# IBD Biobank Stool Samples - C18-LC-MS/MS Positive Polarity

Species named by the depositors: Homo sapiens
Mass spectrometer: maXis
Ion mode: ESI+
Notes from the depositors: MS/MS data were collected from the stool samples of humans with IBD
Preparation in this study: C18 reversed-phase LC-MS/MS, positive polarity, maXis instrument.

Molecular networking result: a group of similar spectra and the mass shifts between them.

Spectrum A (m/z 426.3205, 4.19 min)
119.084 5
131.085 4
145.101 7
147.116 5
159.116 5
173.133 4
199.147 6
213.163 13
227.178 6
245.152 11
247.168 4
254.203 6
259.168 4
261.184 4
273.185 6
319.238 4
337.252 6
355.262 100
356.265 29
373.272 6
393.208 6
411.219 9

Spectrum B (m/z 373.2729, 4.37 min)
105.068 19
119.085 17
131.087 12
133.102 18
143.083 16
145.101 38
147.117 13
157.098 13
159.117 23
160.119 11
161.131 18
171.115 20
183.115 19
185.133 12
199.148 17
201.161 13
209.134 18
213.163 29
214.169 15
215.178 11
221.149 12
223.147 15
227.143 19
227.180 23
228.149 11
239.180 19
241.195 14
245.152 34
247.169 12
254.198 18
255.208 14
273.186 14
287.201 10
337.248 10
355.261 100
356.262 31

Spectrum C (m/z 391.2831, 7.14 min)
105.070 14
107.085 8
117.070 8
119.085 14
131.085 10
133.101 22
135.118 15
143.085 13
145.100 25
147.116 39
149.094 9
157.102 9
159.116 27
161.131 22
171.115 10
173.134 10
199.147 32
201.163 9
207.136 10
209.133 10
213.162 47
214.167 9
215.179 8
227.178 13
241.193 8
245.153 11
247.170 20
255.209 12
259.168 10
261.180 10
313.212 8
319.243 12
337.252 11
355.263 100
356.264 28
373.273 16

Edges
A vs C: delta m/z 35.037, +H5NO
C vs B: delta m/z 18.010, +H2O

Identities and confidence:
C: C24H40O5, seen as [M+H-H2O]+. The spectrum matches cholic acid, CC(CCC(=O)O)C1CCC2C3C(O)CC4CC(O)CCC4(C)C3CC(O)C12C (MSI level 2). The isomer CC(CCC(=O)O)C1CCC2(O)C3C(O)CC4CC(O)CCC4(C)C3CCC12C fits about as well. Class: Lipids and lipid-like molecules / Steroids and steroid derivatives.
A: Level 3: C24H40O5 | [M+NH4]+ | cholic acid or isomer | CC(CCC(=O)O)C1CCC2C3C(O)CC4CC(O)CCC4(C)C3CC(O)C12C. (Lipids and lipid-like molecules / Steroids and steroid derivatives)
B: Composition C24H37O3+; not identified further. Likely class: Steroids and steroid derivatives.
